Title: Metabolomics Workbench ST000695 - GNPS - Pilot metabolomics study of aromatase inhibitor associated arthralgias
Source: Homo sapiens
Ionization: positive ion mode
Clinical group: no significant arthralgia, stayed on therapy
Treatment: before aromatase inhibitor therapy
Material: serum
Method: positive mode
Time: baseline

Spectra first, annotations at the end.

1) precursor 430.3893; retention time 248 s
57.0715=1; 116.1068=1; 156.1371=2; 174.1485=8 [C9H20NO2+]; 239.2381=1 [C16H31O+ (loss of C9H21NO3)]; 297.2783=18 [C19H37O2+ (loss of C6H15NO2)]; 311.2933=1 [C20H39O2+ (loss of C5H13NO2)]; 384.3352=1; 412.3746=1; 413.3232=1; 413.3550=1; 430.3878=100 [C25H52NO4+ (precursor)]
2) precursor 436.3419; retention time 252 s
57.0729=3; 71.0895=4; 113.1334=4 [C8H17+]; 149.0237=74 [C8H5O3+]; 167.0338=15 [C8H7O4+]; 261.1415=3; 279.1582=20 [C16H23O4+ (loss of C10H23N)]; 383.3327=5; 391.2856=81 [C24H39O4+ (loss of C2H7N)]; 419.3152=3; 436.3419=100 [C26H46NO4+ (precursor)]
3) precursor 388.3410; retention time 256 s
57.0731=3; 71.0882=3; 101.0599=11 [C5H9O2+]; 111.0443=12 [C6H7O2+]; 129.0548=59 [C6H9O3+]; 147.0651=16 [C6H11O4+]; 241.1810=15; 259.1902=22 [C14H27O4+ (loss of C8H19N)]; 371.3157=100 [C22H43O4+ (loss of NH3)]; 388.3448=10 [C22H46NO4+ (precursor)]
4) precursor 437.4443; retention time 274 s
83.0867=6 [C6H11+]; 100.1127=100 [C6H14N+]; 256.9645=4; 377.2925=23; 395.3013=10; 419.3942=4; 420.3220=3; 437.4449=42 [C28H57N2O+ (precursor)]
5) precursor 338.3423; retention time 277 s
55.0574=3; 57.0726=3; 69.0716=4; 71.0869=2; 81.0705=2 [C6H9+]; 83.0867=3 [C6H11+]; 95.0866=2 [C7H11+]; 97.1022=4 [C7H13+]; 109.1008=2 [C8H13+]; 114.0922=2 [C6H12NO+]; 121.1015=3 [C9H13+]; 123.1159=2 [C9H15+]; 128.1073=2 [C7H14NO+]; 135.1169=4 [C10H15+]; 149.1328=3 [C11H17+ (loss of C11H27NO)]; 163.1492=2 [C12H19+ (loss of C10H25NO)]; 226.2164=2 [C14H28NO+ (loss of C8H16)]; 240.2316=2 [C15H30NO+ (loss of C7H14)]; 268.2643=2; 303.3044=16 [C22H39+ (loss of H2O + NH3)]; 321.3151=26 [C22H41O+ (loss of NH3)]; 338.3421=100 [C22H44NO+ (precursor)]
6) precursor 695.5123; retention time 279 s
146.9839=1; 358.2759=1; 358.3141=2; 512.4455=23; 580.5461=1; 636.4357=29 [C34H64NNaO6P+ (loss of C3H9N)]; 695.5064=100 [C37H73N2NaO6P+ (precursor)]
7) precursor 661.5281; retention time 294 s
184.0730=51 [C5H15NO4P+]; 601.4555=2; 661.5256=100 [C36H74N2O6P+ (precursor)]
8) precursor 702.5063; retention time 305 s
184.0741=23 [C5H15NO4P+]; 223.0641=2; 281.0528=3; 297.0801=1; 315.0957=1; 341.0202=4; 355.0710=10; 371.1016=9; 429.0911=6; 445.1240=7; 643.2860=5; 644.3018=5; 667.1730=1; 685.2155=1; 685.2457=1; 702.5064=100 [C38H73NO8P+ (precursor)]
9) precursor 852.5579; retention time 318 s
575.5040=100 [C37H67O4+]; 835.5399=20 [C43H80O13P+ (loss of NH3)]; 852.5624=17 [C43H83NO13P+ (precursor)]
10) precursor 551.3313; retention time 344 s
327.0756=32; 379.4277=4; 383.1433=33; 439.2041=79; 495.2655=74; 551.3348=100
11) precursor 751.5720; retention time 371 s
568.5034=12; 692.4953=20 [C38H72NNaO6P+ (loss of C3H9N)]; 703.5789=1; 751.5704=100 [C41H81N2NaO6P+ (precursor)]
12) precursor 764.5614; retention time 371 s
184.0739=20 [C5H15NO4P+]; 337.2814=1; 339.2934=1; 623.5012=12; 705.5747=1; 706.5396=19; 706.6185=1; 729.5862=1; 764.5567=100 [C44H79NO7P+ (precursor)]
13) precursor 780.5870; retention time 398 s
184.0735=59 [C5H15NO4P+]; 185.0767=3; 597.4852=6; 721.4786=8; 758.5696=100; 759.5724=80
14) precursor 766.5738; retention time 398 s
124.9996=1; 184.0730=38 [C5H15NO4P+]; 480.3447=2 [C24H51NO6P+]; 526.3299=4 [C28H49NO6P+]; 625.5194=14; 764.1136=3; 766.5723=100 [C44H81NO7P+ (precursor)]
15) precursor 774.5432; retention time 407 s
184.0736=78 [C5H15NO4P+]; 185.0766=21; 186.0776=7; 385.2746=100; 390.2776=45; 508.2816=7 [C27H43NO6P+]; 633.5221=31; 756.5397=3; 760.5826=4; 761.5848=4; 769.5933=3; 772.0934=4
16) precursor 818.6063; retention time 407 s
184.0735=24 [C5H15NO4P+]; 760.5852=48; 818.6069=100 [C48H85NO7P+ (precursor)]
17) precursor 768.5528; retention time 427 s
184.0733=12 [C5H15NO4P+]; 341.3051=10 [C21H41O3+]; 627.5347=100 [C41H71O4+ (loss of C2H8NO4P)]
18) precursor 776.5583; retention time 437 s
184.0729=4 [C5H15NO4P+]; 294.3157=1; 307.2988=2 [C21H39O+]; 385.2740=43; 392.2924=20 [C20H43NO4P+]; 508.2804=3 [C27H43NO6P+]; 635.5397=12 [C43H71O3+ (loss of C2H8NO4P)]; 776.5617=100 [C45H79NO7P+ (precursor)]
19) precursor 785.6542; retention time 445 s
124.9996=4 [C2H6O4P+]; 184.0729=63 [C5H15NO4P+]; 767.6417=11 [C45H88N2O5P+ (loss of H2O)]; 783.1279=7; 785.6487=100 [C45H90N2O6P+ (precursor)]
20) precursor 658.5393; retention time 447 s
171.1181=3; 201.1621=3; 203.1819=3; 245.2265=2; 267.2086=5; 269.2259=6 [C20H29+]; 285.2228=5 [C20H29O+]; 287.2363=6 [C20H31O+]; 311.2589=11 [C19H35O3+]; 313.2750=19 [C19H37O3+]; 337.2747=43 [C21H37O3+]; 339.2893=31 [C21H39O3+]; 359.2605=5 [C23H35O3+]; 361.2731=7 [C23H37O3+]; 385.2758=4 [C25H37O3+]; 387.2926=2; 593.3704=4; 623.5042=66 [C41H67O4+ (loss of H2O + NH3)]; 641.5150=49 [C41H69O5+ (loss of NH3)]; 658.5419=100 [C41H72NO5+ (precursor)]
21) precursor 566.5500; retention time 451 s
236.2369=15 [C16H30N+]; 252.2699=4 [C17H34N+]; 264.2682=43 [C18H34N+]; 282.2774=7; 530.5333=8 [C36H68NO+ (loss of 2 H2O)]; 548.5407=100 [C36H70NO2+ (loss of H2O)]; 566.5555=11 [C36H72NO3+ (precursor)]
22) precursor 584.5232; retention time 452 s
285.2419=16 [C17H33O3+]; 311.2575=20 [C19H35O3+]; 313.2739=21 [C19H37O3+]; 339.2895=15 [C21H39O3+]; 549.4877=100 [C35H65O4+ (loss of H2O + NH3)]; 567.4953=6 [C35H67O5+ (loss of NH3)]; 584.5236=26 [C35H70NO5+ (precursor)]
23) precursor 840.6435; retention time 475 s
184.0738=13 [C5H15NO4P+]; 185.0780=1; 652.6085=1; 776.6098=1; 782.5704=17 [C44H81NO8P+ (loss of C4H10)]; 837.9354=1; 840.6456=100 [C48H91NO8P+ (precursor)]
24) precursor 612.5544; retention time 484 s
313.2744=18 [C19H37O3+]; 339.2900=17 [C21H39O3+]; 577.5192=100 [C37H69O4+ (loss of H2O + NH3)]; 595.5307=3; 612.5546=14 [C37H74NO5+ (precursor)]
25) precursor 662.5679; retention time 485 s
205.1946=6 [C15H25+]; 269.2306=5; 271.2429=4; 287.2397=5; 289.2577=10; 313.2806=3; 339.2885=69 [C21H39O3+]; 341.3062=52 [C21H41O3+]; 361.2770=6; 363.2915=19 [C23H39O3+]; 627.5333=100 [C41H71O4+ (loss of H2O + NH3)]; 645.5426=42 [C41H73O5+ (loss of NH3)]; 645.5761=4; 662.5688=98 [C41H76NO5+ (precursor)]

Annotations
1 (430.3893): Composition C25H52NO4+; not identified further. Likely class: Fatty Acyls. (p = 0.97)
2 (436.3419): C26H46NO4+; most likely C26H42O4 as [M+NH4]+. No structure assigned. Likely class: Benzene and substituted derivatives. (p = 0.94)
3 (388.3410): Composition C22H46NO4+; not identified further. Likely class: Fatty Acyls. (p = 1.00)
4 (437.4443): C28H57N2O+; most likely C28H56N2O as [M+H]+. No structure assigned.
5 (338.3423): Lipid FA 22:1 amide (C22H43NO, [M+H]+), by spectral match. The chain is known only by its carbons and double bonds.
6 (695.5123): C37H73N2NaO6P+; most likely C37H73N2O6P as [M+Na]+. No structure assigned. Likely class: Sphingolipids.
7 (661.5281): Fragments are those of a sphingomyelin. Mass fits SM 31:1;O2, C36H73N2O6P, as [M+H]+. Sum composition; the individual chains are not resolved.
8 (702.5063): PC 30:2, C38H72NO8P, [M+H]+; phosphatidylcholine by its class-specific fragments.
9 (852.5579): Fragments are those of a phosphatidylinositol. Mass fits PI 34:2, C43H79O13P, as [M+NH4]+.
10 (551.3313): Unassigned.
11 (751.5720): Lipid SM 36:2;O2 (C41H81N2O6P, [M+Na]+); chains and positions are not fixed. (p = 0.97)
12 (764.5614): [M+H]+ of PC O-36:6, C44H78NO7P (rule-based lipid annotation). Sum composition; the individual chains are not resolved.
13 (780.5870): Formula only (level 4): ion C45H83NO7P+; adduct uncertain.
14 (766.5738): ether phosphatidylcholine; PC O-36:5; C44H80NO7P; [M+H]+.
15 (774.5432): Composition C45H77NO7P+; not identified further. Likely class: Glycerophospholipids.
16 (818.6063): ether phosphatidylcholine; PC O-40:7; C48H84NO7P; [M+H]+. Only the total of carbons and double bonds is known.
17 (768.5528): Composition C43H79NO8P+; not identified further. Likely class: Glycerophospholipids. (p = 0.99)
18 (776.5583): Composition C45H79NO7P+; not identified further. Likely class: Glycerophospholipids. (p = 1.00)
19 (785.6542): sphingomyelin; SM 40:2;O2; C45H89N2O6P; [M+H]+.
20 (658.5393): [M+NH4]+ of DG 38:6, C41H68O5 (rule-based lipid annotation).
21 (566.5500): Cer 36:1;O2, C36H71NO3, [M+H]+; ceramide by its class-specific fragments. Only the total of carbons and double bonds is known.
22 (584.5232): Fragments are those of a diacylglycerol. Mass fits DG 32:1, C35H66O5, as [M+NH4]+. Sum composition; the individual chains are not resolved.
23 (840.6435): PC 40:3, C48H90NO8P, [M+H]+; phosphatidylcholine by its class-specific fragments.
24 (612.5544): C37H74NO5+; most likely C37H70O5 as [M+NH4]+. No structure assigned. Likely class: Glycerolipids.
25 (662.5679): Level 3: DG 38:4 | C41H72O5 | [M+NH4]+. Sum composition; the individual chains are not resolved.
